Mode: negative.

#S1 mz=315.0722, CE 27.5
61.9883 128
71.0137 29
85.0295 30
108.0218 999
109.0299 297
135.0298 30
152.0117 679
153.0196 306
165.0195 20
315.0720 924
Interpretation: Composition C13H15O9-; not identified further. Estimated probability 1.00.
Peak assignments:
315.0720 C13H15O9- precursor
153.0196 C7H5O4-
152.0117 C7H4O4-•
109.0299 C6H5O2-
108.0218 C6H4O2-•

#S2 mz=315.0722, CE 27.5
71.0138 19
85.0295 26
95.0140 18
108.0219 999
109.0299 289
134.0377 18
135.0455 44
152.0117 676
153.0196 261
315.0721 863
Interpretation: Ion C13H15O9-, likely [M-H]- of C13H16O9; structure open. Likely class: Organooxygen compounds. Estimated probability 1.00.
Candidates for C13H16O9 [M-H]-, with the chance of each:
gentisic acid 5-O-beta-glucoside, O=C(O)c1cc(OC2OC(CO)C(O)C(O)C2O)ccc1O (0.15)
Protocatechuic acid 4-O-beta-glucoside, O=C(O)c1ccc(OC2OC(CO)C(O)C(O)C2O)c(O)c1 (0.04)
2,3-dihydroxybenzoic acid 3-O-glucoside, O=C(O)c1cccc(OC2OC(CO)C(O)C(O)C2O)c1O (0.03)
2,5-dihydroxybenzoic acid 2-O-glucoside, O=C(O)c1cc(O)ccc1OC1OC(CO)C(O)C(O)C1O (0.03)
none of these (0.75)
Peak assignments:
315.0721 C13H15O9- precursor
153.0196 C7H5O4-
152.0117 C7H4O4-•
135.0455 C8H7O2-
109.0299 C6H5O2-
108.0219 C6H4O2-•

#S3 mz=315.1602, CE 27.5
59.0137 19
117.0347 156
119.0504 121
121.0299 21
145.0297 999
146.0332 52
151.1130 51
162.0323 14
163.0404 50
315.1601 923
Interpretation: Ion C19H23O4-, likely [M-H]- of C19H24O4; structure open. Estimated probability 0.96.
Candidates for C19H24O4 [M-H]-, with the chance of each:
C=CC(C)(O)CCC=C(C)COC(=O)C=Cc1ccc(O)cc1 (0.07)
CC1=CCC(C(C)(O)COC(=O)C=Cc2ccc(O)cc2)CC1 (0.06)
C=CC1(C)CCC(OC(=O)C=Cc2ccc(O)cc2)C(C)(C)O1 (0.04)
none of these (0.83)
Peak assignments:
315.1601 C19H23O4- precursor
163.0404 C9H7O3-
151.1130 C10H15O-
145.0297 C9H5O2-
119.0504 C8H7O-
117.0347 C8H5O-

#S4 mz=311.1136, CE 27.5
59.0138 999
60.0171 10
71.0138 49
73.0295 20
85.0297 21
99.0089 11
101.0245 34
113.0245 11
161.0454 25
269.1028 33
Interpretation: Ion C15H19O7-, likely [M-H]- of C15H20O7; structure open. Estimated probability 0.99.
Candidates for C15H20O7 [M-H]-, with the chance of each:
CC(=O)OCC1OC(OCc2ccccc2)C(O)C(O)C1O (0.20)
none of these (0.80)
Peak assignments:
71.0138 C3H3O2-
59.0138 C2H3O2-

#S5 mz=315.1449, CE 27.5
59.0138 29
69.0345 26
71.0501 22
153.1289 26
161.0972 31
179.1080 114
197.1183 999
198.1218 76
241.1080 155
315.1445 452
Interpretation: Composition C15H23O7-; not identified further. Estimated probability 1.00.
Peak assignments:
315.1445 C15H23O7- precursor
241.1080 C12H17O5- loss of C3H6O2
197.1183 C11H17O3-
179.1080 C11H15O2-

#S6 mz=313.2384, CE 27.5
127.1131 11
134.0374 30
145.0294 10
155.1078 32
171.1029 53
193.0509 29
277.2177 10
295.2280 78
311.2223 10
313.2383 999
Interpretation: Composition C18H33O4-; not identified further. Likely class: Fatty Acyls. Estimated probability 1.00.
Peak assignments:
313.2383 C18H33O4- precursor
295.2280 C18H31O3- loss of H2O
277.2177 C18H29O2- loss of 2 H2O
171.1029 C9H15O3-
155.1078 C9H15O2-
127.1131 C8H15O-

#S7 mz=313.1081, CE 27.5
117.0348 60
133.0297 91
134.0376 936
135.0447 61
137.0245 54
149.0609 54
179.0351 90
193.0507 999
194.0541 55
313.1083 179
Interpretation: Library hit: p-Hydroxyphenethyl trans-ferulate; C18H18O5; [M-H]-; COc1cc(C=CC(=O)OCCc2ccc(O)cc2)ccc1O.
Peak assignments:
313.1083 C18H17O5- precursor
193.0507 C10H9O4- (*OC(=O)C=Cc1ccc(O)c(OC)c1)
179.0351 C9H7O4- caffeate
149.0609 C9H9O2- (*C=Cc1ccc(O)c(OC)c1)
137.0245 C7H5O3-
135.0447 C8H7O2- (*OCCc1ccc(O)cc1)
134.0376 C8H6O2-•
133.0297 C8H5O2-
117.0348 C8H5O-

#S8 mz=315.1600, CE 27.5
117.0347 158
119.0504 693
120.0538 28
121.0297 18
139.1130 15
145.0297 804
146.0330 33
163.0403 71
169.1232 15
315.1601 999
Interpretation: Ion C19H23O4-, likely [M-H]- of C19H24O4; structure open. Estimated probability 0.96.
Candidates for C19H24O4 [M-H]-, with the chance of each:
C=CC(C)(O)CCC=C(C)COC(=O)C=Cc1ccc(O)cc1 (0.07)
CC1=CCC(C(C)(O)COC(=O)C=Cc2ccc(O)cc2)CC1 (0.06)
C=CC1(C)CCC(OC(=O)C=Cc2ccc(O)cc2)C(C)(C)O1 (0.04)
none of these (0.83)
Peak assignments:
315.1601 C19H23O4- precursor
163.0403 C9H7O3-
145.0297 C9H5O2-
119.0504 C8H7O-
117.0347 C8H5O-

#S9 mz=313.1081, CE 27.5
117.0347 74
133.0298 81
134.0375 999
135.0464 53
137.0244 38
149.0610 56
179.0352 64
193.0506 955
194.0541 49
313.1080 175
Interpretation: Putatively p-Hydroxyphenethyl trans-ferulate (C18H18O5, [M-H]-): COc1cc(C=CC(=O)OCCc2ccc(O)cc2)ccc1O.
Peak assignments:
313.1080 C18H17O5- precursor
193.0506 C10H9O4- (*OC(=O)C=Cc1ccc(O)c(OC)c1)
179.0352 C9H7O4- caffeate
149.0610 C9H9O2- (*C=Cc1ccc(O)c(OC)c1)
137.0244 C7H5O3-
134.0375 C8H6O2-•
133.0298 C8H5O2-
117.0347 C8H5O-

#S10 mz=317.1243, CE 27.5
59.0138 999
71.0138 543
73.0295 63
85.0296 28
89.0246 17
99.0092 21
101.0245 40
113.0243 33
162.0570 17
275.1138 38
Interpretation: Composition C14H21O8-; not identified further. Estimated probability 1.00.
Peak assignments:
101.0245 C4H5O3-
73.0295 C3H5O2-
71.0138 C3H3O2-
59.0138 C2H3O2-

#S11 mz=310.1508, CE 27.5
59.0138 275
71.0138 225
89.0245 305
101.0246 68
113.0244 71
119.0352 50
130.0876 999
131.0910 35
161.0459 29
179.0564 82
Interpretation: Ion formula probably C12H24NO8-. Estimated probability 0.83.
Peak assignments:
179.0564 C6H11O6-
130.0876 C6H12NO2-
119.0352 C4H7O4-
113.0244 C5H5O3-
101.0246 C4H5O3-
89.0245 C3H5O3-
71.0138 C3H3O2-
59.0138 C2H3O2-

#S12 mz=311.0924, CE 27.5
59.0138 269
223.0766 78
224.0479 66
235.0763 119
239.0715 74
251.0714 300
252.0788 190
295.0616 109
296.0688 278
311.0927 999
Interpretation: Composition C18H15O5-; not identified further. Estimated probability 0.99.
Peak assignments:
311.0927 C18H15O5- precursor
296.0688 C17H12O5-•
295.0616 C17H11O5- loss of CH4
252.0788 C16H12O3-•
251.0714 C16H11O3- loss of C2H4O2
239.0715 C15H11O3- loss of C3H4O2
235.0763 C16H11O2- loss of C2H4O3
224.0479 C14H8O3-•
223.0766 C15H11O2- loss of C3H4O3
59.0138 C2H3O2-

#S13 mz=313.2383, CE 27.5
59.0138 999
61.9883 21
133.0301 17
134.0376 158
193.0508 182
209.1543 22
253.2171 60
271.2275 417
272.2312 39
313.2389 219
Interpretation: Composition C18H33O4-; not identified further. Likely class: Fatty Acyls. Estimated probability 1.00.
Peak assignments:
313.2389 C18H33O4- precursor
271.2275 C16H31O3- loss of C2H2O
253.2171 C16H29O2- loss of C2H4O2
59.0138 C2H3O2-

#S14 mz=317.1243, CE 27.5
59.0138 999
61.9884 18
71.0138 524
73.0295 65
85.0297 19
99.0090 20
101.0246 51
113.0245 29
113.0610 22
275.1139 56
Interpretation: Ion C14H21O8-, likely [M-H]- of C14H22O8; structure open. Estimated probability 0.96.
Peak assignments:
275.1139 C12H19O7- loss of C2H2O
101.0246 C4H5O3-
73.0295 C3H5O2-
71.0138 C3H3O2-
59.0138 C2H3O2-

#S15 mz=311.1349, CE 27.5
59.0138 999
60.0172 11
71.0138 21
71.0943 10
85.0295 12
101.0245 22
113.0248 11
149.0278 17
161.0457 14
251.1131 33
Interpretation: Ion C12H23O9-, likely [M+CH3COO]- of C10H20O7; structure open. Estimated probability 0.90.
Peak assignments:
59.0138 C2H3O2-

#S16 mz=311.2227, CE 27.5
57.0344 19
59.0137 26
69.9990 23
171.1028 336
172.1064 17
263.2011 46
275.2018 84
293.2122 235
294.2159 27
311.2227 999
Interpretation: Level 3: related to FA 18:2;O, with +O (+15.9949 Da). That gives C18H32O4 ([M-H]-). Reads as an extra oxygen (hydroxylated or oxidized form). Treat the relationship as a lead only.
Peak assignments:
311.2227 C18H31O4- precursor
293.2122 C18H29O3- loss of H2O
275.2018 C18H27O2- loss of 2 H2O
171.1028 C9H15O3-

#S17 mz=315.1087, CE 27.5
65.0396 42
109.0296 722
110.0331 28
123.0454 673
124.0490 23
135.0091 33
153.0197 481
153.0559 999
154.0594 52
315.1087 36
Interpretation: Ion C14H19O8-, likely [M-H]- of C14H20O8; structure open. Estimated probability 0.95.
Candidates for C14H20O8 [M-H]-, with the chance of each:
2-Hydroxy-4-(2-hydroxyethyl)phenyl-beta-D-glucopyranoside, OCCc1ccc(OC2OC(CO)C(O)C(O)C2O)c(O)c1 (0.10)
Cimidahurinine, OCCc1ccc(O)c(OC2OC(CO)C(O)C(O)C2O)c1 (0.05)
none of these (0.85)
Peak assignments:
315.1087 C14H19O8- precursor
153.0559 C8H9O3-
153.0197 C7H5O4-
123.0454 C7H7O2-
109.0296 C6H5O2-
65.0396 C5H5-

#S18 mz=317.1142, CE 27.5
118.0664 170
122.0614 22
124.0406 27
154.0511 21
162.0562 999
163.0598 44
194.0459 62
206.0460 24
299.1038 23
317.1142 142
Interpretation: Formula C16H18N2O5 ([M-H]-), rings plus double bonds: 9. No structure assigned.
Peak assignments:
317.1142 C16H17N2O5- precursor
194.0459 C9H8NO4-
162.0562 C9H8NO2-
118.0664 C8H8N-

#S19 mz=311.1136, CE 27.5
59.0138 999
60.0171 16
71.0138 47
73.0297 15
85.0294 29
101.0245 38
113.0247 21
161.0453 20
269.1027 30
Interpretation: Ion C15H19O7-, likely [M-H]- of C15H20O7; structure open. Estimated probability 0.99.
Candidates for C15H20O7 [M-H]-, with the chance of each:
CC(=O)OCC1OC(OCc2ccccc2)C(O)C(O)C1O (0.20)
none of these (0.80)
Peak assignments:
71.0138 C3H3O2-
59.0138 C2H3O2-

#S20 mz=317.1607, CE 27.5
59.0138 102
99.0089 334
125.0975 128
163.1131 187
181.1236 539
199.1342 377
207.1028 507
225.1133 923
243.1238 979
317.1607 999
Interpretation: Composition C15H25O7-; not identified further. Estimated probability 1.00.
Peak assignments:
317.1607 C15H25O7- precursor
243.1238 C12H19O5- loss of C3H6O2
225.1133 C12H17O4- loss of C3H8O3
207.1028 C12H15O3-
199.1342 C11H19O3-
181.1236 C11H17O2-
163.1131 C11H15O-
125.0975 C8H13O-
99.0089 C4H3O3-
59.0138 C2H3O2-

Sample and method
Study organism: Coriandrum sativum
MS platform: Q Exactive
Data set: Reference metabolome of Coriandrum sativum, several tissues, redundant spectra removed
